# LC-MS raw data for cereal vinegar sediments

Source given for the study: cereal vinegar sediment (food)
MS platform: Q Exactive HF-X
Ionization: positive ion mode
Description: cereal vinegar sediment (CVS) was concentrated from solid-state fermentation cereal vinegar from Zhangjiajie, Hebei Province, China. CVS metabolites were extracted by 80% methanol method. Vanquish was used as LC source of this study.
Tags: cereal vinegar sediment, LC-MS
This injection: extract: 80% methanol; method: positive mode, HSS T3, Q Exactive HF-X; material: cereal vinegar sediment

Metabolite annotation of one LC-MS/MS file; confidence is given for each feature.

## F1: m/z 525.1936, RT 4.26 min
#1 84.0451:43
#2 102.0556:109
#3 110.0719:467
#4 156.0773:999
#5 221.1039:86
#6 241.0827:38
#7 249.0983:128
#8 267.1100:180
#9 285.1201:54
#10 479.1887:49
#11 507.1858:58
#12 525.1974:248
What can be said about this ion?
The ion is C21H29N6O10+.
Fragment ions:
- m/z 525.1974 C21H29N6O10+ (precursor)
- m/z 507.1858 C21H27N6O9+ loss of H2O
- m/z 267.1100 C11H15N4O4+
- m/z 249.0983 C10H17O7+
- m/z 156.0773 C6H10N3O2+
- m/z 110.0719 C5H8N3+
- m/z 102.0556 C4H8NO2+
- m/z 84.0451 C4H6NO+

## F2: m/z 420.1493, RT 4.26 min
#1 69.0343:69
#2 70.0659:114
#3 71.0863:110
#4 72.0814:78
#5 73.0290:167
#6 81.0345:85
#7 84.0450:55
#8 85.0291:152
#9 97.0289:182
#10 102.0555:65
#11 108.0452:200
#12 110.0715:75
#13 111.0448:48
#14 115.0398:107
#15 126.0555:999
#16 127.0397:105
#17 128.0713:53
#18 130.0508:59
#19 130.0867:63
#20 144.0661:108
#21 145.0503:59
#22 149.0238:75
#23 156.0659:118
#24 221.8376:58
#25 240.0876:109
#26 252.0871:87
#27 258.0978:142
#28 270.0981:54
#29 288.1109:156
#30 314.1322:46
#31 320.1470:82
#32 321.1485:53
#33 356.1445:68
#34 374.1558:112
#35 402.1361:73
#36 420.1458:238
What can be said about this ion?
The ion is C17H26NO11+.
Fragment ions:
- m/z 270.0981 C12H16NO6+ loss of C5H10O5
- m/z 258.0978 C11H16NO6+ loss of C6H10O5
- m/z 252.0871 C12H14NO5+ loss of C5H12O6
- m/z 240.0876 C11H14NO5+ loss of C6H12O6
- m/z 156.0659 C7H10NO3+
- m/z 149.0238 C8H5O3+
- m/z 145.0503 C6H9O4+
- m/z 144.0661 C6H10NO3+
- m/z 130.0867 C6H12NO2+
- m/z 130.0508 C5H8NO3+
- m/z 128.0713 C6H10NO2+
- m/z 127.0397 C6H7O3+
- m/z 126.0555 C6H8NO2+
- m/z 115.0398 C5H7O3+
- m/z 111.0448 C6H7O2+
- m/z 108.0452 C6H6NO+
- m/z 102.0555 C4H8NO2+
- m/z 97.0289 C5H5O2+
- m/z 85.0291 C4H5O2+
- m/z 84.0450 C4H6NO+
- m/z 81.0345 C5H5O+
- m/z 73.0290 C3H5O2+
- m/z 72.0814 C4H10N+
- m/z 71.0863 C5H11+
- m/z 70.0659 C4H8N+
- m/z 69.0343 C4H5O+

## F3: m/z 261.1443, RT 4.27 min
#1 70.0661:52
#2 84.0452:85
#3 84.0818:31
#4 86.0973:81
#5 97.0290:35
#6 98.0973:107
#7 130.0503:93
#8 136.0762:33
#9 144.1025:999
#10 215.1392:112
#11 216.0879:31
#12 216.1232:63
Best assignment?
C11H21N2O5+; most likely C11H20N2O5 as [M+H]+. No structure assigned.
Fragment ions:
- m/z 216.1232 C10H18NO4+ loss of CH3NO
- m/z 215.1392 C10H19N2O3+ loss of CH2O2
- m/z 144.1025 C7H14NO2+ loss of C4H7NO3
- m/z 130.0503 C5H8NO3+ loss of C6H13NO2
- m/z 98.0973 C6H12N+ loss of C5H9NO5
- m/z 86.0973 C5H12N+ loss of C6H9NO5
- m/z 84.0452 C4H6NO+ loss of C7H15NO4
- m/z 70.0661 C4H8N+ loss of C7H13NO5

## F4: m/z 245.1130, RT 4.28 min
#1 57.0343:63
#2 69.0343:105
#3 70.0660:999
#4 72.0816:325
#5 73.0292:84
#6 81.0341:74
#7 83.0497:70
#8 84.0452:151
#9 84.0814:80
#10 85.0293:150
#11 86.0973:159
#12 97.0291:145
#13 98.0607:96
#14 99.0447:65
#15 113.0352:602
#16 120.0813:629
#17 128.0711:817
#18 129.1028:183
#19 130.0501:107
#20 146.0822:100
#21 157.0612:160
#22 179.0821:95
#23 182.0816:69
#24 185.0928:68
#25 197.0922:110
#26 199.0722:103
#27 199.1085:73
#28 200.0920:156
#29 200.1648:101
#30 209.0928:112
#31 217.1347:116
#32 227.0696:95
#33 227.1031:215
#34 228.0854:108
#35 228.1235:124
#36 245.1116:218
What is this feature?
The ion is C10H17N2O5+.
Fragment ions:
- m/z 245.1116 C10H17N2O5+ (precursor)
- m/z 227.1031 C10H15N2O4+ loss of H2O
- m/z 209.0928 C10H13N2O3+ loss of 2 H2O
- m/z 200.0920 C9H14NO4+ loss of CH3NO
- m/z 199.1085 C9H15N2O3+ loss of CH2O2
- m/z 199.0722 C8H11N2O4+ loss of C2H6O
- m/z 197.0922 C9H13N2O3+ loss of CH4O2
- m/z 185.0928 C8H13N2O3+ loss of C2H4O2
- m/z 182.0816 C9H12NO3+ loss of CH5NO2
- m/z 179.0821 C9H11N2O2+ loss of CH6O3
- m/z 157.0612 C6H9N2O3+ loss of C4H8O2
- m/z 146.0822 C6H12NO3+ loss of C4H5NO2
- m/z 130.0501 C5H8NO3+ loss of C5H9NO2
- m/z 129.1028 C6H13N2O+ loss of C4H4O4
- m/z 128.0711 C6H10NO2+ loss of C4H7NO3
- m/z 120.0813 C8H10N+ loss of C2H7NO5
- m/z 113.0352 C4H5N2O2+ loss of C6H12O3
- m/z 99.0447 C5H7O2+ loss of C5H10N2O3
- m/z 98.0607 C5H8NO+ loss of C5H9NO4
- m/z 97.0291 C5H5O2+ loss of C5H12N2O3
- m/z 86.0973 C5H12N+ loss of C5H5NO5
- m/z 85.0293 C4H5O2+ loss of C6H12N2O3
- m/z 84.0814 C5H10N+ loss of C5H7NO5
- m/z 84.0452 C4H6NO+ loss of C6H11NO4
- m/z 83.0497 C5H7O+ loss of C5H10N2O4
- m/z 81.0341 C5H5O+ loss of C5H12N2O4
- m/z 73.0292 C3H5O2+ loss of C7H12N2O3
- m/z 72.0816 C4H10N+ loss of C6H7NO5
- m/z 70.0660 C4H8N+ loss of C6H9NO5
- m/z 69.0343 C4H5O+ loss of C6H12N2O4
- m/z 57.0343 C3H5O+ loss of C7H12N2O4

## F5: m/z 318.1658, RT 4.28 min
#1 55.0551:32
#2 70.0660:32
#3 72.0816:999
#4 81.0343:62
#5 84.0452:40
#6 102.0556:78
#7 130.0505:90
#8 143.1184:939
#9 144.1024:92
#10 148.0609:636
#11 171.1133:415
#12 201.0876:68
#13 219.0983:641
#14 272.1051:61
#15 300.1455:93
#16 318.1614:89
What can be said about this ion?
C13H24N3O6+; most likely C13H23N3O6 as [M+H]+. No structure assigned.
Fragment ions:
- m/z 219.0983 C8H15N2O5+ loss of C5H9NO
- m/z 201.0876 C8H13N2O4+ loss of C5H11NO2
- m/z 171.1133 C8H15N2O2+ loss of C5H9NO4
- m/z 148.0609 C5H10NO4+ loss of C8H14N2O2
- m/z 144.1024 C7H14NO2+ loss of C6H10N2O4
- m/z 143.1184 C7H15N2O+ loss of C6H9NO5
- m/z 130.0505 C5H8NO3+ loss of C8H16N2O3
- m/z 102.0556 C4H8NO2+
- m/z 84.0452 C4H6NO+
- m/z 81.0343 C5H5O+
- m/z 72.0816 C4H10N+

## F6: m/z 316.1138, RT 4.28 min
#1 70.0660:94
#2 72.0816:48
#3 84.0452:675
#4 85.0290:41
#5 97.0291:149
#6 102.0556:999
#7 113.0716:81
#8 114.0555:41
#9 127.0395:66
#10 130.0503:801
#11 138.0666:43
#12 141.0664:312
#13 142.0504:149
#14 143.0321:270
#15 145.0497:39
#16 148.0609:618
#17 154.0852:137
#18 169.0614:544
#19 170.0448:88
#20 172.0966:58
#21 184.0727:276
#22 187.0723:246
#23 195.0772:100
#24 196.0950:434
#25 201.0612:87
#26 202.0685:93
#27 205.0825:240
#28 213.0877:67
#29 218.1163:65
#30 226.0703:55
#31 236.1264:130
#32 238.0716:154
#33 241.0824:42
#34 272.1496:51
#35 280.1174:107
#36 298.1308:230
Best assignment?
C12H18N3O7+; most likely C12H17N3O7 as [M+H]+. No structure assigned.
Fragment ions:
- m/z 241.0824 C10H13N2O5+ loss of C2H5NO2
- m/z 238.0716 C11H12NO5+ loss of CH6N2O2
- m/z 213.0877 C9H13N2O4+ loss of C3H5NO3
- m/z 205.0825 C7H13N2O5+ loss of C5H5NO2
- m/z 202.0685 C3H12N3O7+ loss of C9H6
- m/z 195.0772 C9H11N2O3+ loss of C3H7NO4
- m/z 187.0723 C7H11N2O4+ loss of C5H7NO3
- m/z 184.0727 C7H10N3O3+ loss of C5H8O4
- m/z 172.0966 C8H14NO3+ loss of C4H4N2O4
- m/z 170.0448 C7H8NO4+ loss of C5H10N2O3
- m/z 169.0614 C7H9N2O3+ loss of C5H9NO4
- m/z 148.0609 C5H10NO4+ loss of C7H8N2O3
- m/z 142.0504 C6H8NO3+ loss of C6H10N2O4
- m/z 141.0664 C6H9N2O2+ loss of C6H9NO5
- m/z 138.0666 C6H8N3O+ loss of C6H10O6
- m/z 130.0503 C5H8NO3+ loss of C7H10N2O4
- m/z 127.0395 C6H7O3+ loss of C6H11N3O4
- m/z 114.0555 C5H8NO2+
- m/z 113.0716 C5H9N2O+
- m/z 102.0556 C4H8NO2+
- m/z 97.0291 C5H5O2+
- m/z 85.0290 C4H5O2+
- m/z 84.0452 C4H6NO+
- m/z 72.0816 C4H10N+
- m/z 70.0660 C4H8N+

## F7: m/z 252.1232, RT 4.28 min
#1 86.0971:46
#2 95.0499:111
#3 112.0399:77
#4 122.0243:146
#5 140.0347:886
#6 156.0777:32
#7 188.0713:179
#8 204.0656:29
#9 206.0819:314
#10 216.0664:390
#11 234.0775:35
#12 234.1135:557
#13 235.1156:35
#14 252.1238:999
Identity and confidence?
The ion is C13H18NO4+.
Fragment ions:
- m/z 252.1238 C13H18NO4+ (precursor)
- m/z 234.1135 C13H16NO3+ loss of H2O
- m/z 206.0819 C11H12NO3+ loss of C2H6O
- m/z 188.0713 C11H10NO2+ loss of C2H8O2
- m/z 140.0347 C6H6NO3+ loss of C7H12O
- m/z 122.0243 C6H4NO2+ loss of C7H14O2
- m/z 112.0399 C5H6NO2+ loss of C8H12O2
- m/z 95.0499 C6H7O+ loss of C7H11NO3
- m/z 86.0971 C5H12N+ loss of C8H6O4

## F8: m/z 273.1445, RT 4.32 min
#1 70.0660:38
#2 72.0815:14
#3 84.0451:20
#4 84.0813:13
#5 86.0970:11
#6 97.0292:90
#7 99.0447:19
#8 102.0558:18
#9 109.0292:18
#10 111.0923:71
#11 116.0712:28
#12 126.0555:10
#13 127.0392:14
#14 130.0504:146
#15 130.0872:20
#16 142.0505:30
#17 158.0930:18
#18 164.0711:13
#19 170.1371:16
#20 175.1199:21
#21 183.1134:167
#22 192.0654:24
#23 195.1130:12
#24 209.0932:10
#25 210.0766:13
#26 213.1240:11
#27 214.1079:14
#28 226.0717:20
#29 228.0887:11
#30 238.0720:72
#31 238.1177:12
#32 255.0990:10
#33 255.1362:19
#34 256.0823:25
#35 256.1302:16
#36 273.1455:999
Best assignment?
The ion is C12H21N2O5+.
Fragment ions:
- m/z 273.1455 C12H21N2O5+ (precursor)
- m/z 228.0887 C10H14NO5+ loss of C2H7N
- m/z 214.1079 C10H16NO4+ loss of C2H5NO
- m/z 213.1240 C10H17N2O3+ loss of C2H4O2
- m/z 210.0766 C10H12NO4+ loss of C2H9NO
- m/z 209.0932 C10H13N2O3+ loss of C2H8O2
- m/z 195.1130 C10H15N2O2+ loss of C2H6O3
- m/z 183.1134 C9H15N2O2+ loss of C3H6O3
- m/z 164.0711 C9H10NO2+ loss of C3H11NO3
- m/z 142.0505 C6H8NO3+ loss of C6H13NO2
- m/z 130.0872 C6H12NO2+ loss of C6H9NO3
- m/z 130.0504 C5H8NO3+ loss of C7H13NO2
- m/z 127.0392 C6H7O3+ loss of C6H14N2O2
- m/z 126.0555 C6H8NO2+ loss of C6H13NO3
- m/z 116.0712 C5H10NO2+ loss of C7H11NO3
- m/z 111.0923 C6H11N2+ loss of C6H10O5
- m/z 109.0292 C6H5O2+ loss of C6H16N2O3
- m/z 102.0558 C4H8NO2+ loss of C8H13NO3
- m/z 99.0447 C5H7O2+ loss of C7H14N2O3
- m/z 97.0292 C5H5O2+ loss of C7H16N2O3
- m/z 86.0970 C5H12N+ loss of C7H9NO5
- m/z 84.0813 C5H10N+ loss of C7H11NO5
- m/z 84.0451 C4H6NO+ loss of C8H15NO4
- m/z 72.0815 C4H10N+
- m/z 70.0660 C4H8N+

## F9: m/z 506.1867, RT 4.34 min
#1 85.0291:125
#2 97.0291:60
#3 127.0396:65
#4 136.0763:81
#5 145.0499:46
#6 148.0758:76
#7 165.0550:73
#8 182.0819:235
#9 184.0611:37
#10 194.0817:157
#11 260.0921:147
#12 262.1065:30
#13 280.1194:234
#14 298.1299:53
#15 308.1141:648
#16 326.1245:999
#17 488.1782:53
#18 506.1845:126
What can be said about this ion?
The ion is C21H32NO13+.
Fragment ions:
- m/z 506.1845 C21H32NO13+ (precursor)
- m/z 488.1782 C21H30NO12+ loss of H2O
- m/z 326.1245 C15H20NO7+ loss of C6H12O6
- m/z 308.1141 C15H18NO6+ loss of C6H14O7
- m/z 298.1299 C14H20NO6+
- m/z 280.1194 C14H18NO5+
- m/z 260.0921 C14H14NO4+
- m/z 194.0817 C10H12NO3+
- m/z 182.0819 C9H12NO3+
- m/z 165.0550 C9H9O3+
- m/z 148.0758 C9H10NO+
- m/z 145.0499 C6H9O4+
- m/z 136.0763 C8H10NO+
- m/z 127.0396 C6H7O3+
- m/z 97.0291 C5H5O2+
- m/z 85.0291 C4H5O2+

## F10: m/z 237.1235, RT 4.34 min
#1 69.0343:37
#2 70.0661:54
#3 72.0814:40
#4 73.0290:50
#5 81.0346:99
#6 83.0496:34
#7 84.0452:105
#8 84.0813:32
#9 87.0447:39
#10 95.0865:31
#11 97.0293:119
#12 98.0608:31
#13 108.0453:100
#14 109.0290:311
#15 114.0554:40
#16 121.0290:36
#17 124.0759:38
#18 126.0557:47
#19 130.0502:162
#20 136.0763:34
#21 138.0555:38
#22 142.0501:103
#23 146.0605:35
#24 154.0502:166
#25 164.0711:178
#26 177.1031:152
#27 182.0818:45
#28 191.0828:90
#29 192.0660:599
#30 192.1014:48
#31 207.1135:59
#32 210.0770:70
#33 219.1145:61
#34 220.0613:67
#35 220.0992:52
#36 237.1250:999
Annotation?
The ion is C12H17N2O3+.
Fragment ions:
- m/z 237.1250 C12H17N2O3+ (precursor)
- m/z 219.1145 C12H15N2O2+ loss of H2O
- m/z 207.1135 C11H15N2O2+ loss of CH2O
- m/z 192.0660 C10H10NO3+ loss of C2H7N
- m/z 191.0828 C10H11N2O2+ loss of C2H6O
- m/z 182.0818 C9H12NO3+ loss of C3H5N
- m/z 177.1031 C10H13N2O+ loss of C2H4O2
- m/z 164.0711 C9H10NO2+ loss of C3H7NO
- m/z 154.0502 C7H8NO3+ loss of C5H9N
- m/z 146.0605 C9H8NO+ loss of C3H9NO2
- m/z 142.0501 C6H8NO3+ loss of C6H9N
- m/z 138.0555 C7H8NO2+ loss of C5H9NO
- m/z 136.0763 C8H10NO+ loss of C4H7NO2
- m/z 130.0502 C5H8NO3+ loss of C7H9N
- m/z 126.0557 C6H8NO2+ loss of C6H9NO
- m/z 124.0759 C7H10NO+ loss of C5H7NO2
- m/z 121.0290 C7H5O2+ loss of C5H12N2O
- m/z 114.0554 C5H8NO2+ loss of C7H9NO
- m/z 109.0290 C6H5O2+ loss of C6H12N2O
- m/z 108.0453 C6H6NO+ loss of C6H11NO2
- m/z 98.0608 C5H8NO+ loss of C7H9NO2
- m/z 97.0293 C5H5O2+ loss of C7H12N2O
- m/z 95.0865 C7H11+ loss of C5H6N2O3
- m/z 87.0447 C4H7O2+ loss of C8H10N2O
- m/z 84.0813 C5H10N+ loss of C7H7NO3
- m/z 84.0452 C4H6NO+ loss of C8H11NO2
- m/z 83.0496 C5H7O+ loss of C7H10N2O2
- m/z 81.0346 C5H5O+ loss of C7H12N2O2
- m/z 73.0290 C3H5O2+ loss of C9H12N2O
- m/z 72.0814 C4H10N+ loss of C8H7NO3
- m/z 70.0661 C4H8N+ loss of C8H9NO3
- m/z 69.0343 C4H5O+ loss of C8H12N2O2

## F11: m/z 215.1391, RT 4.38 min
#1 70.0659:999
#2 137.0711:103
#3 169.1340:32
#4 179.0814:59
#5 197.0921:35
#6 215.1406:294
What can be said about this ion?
The ion is C10H19N2O3+. Likely class: Carboxylic acids and derivatives.
Fragment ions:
- m/z 215.1406 C10H19N2O3+ (precursor)
- m/z 137.0711 C7H9N2O+ loss of C3H10O2
- m/z 70.0659 C4H8N+ loss of C6H11NO3

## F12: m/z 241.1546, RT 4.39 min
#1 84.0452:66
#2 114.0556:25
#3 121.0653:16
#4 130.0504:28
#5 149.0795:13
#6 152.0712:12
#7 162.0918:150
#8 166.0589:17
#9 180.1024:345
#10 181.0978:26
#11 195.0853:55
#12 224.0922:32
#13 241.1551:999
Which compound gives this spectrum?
The ion is C12H21N2O3+.
Fragment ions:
- m/z 241.1551 C12H21N2O3+ (precursor)
- m/z 181.0978 C9H13N2O2+ loss of C3H8O
- m/z 180.1024 C10H14NO2+ loss of C2H7NO
- m/z 162.0918 C10H12NO+ loss of C2H9NO2
- m/z 130.0504 C5H8NO3+ loss of C7H13N
- m/z 121.0653 C8H9O+ loss of C4H12N2O2
- m/z 114.0556 C5H8NO2+ loss of C7H13NO
- m/z 84.0452 C4H6NO+ loss of C8H15NO2
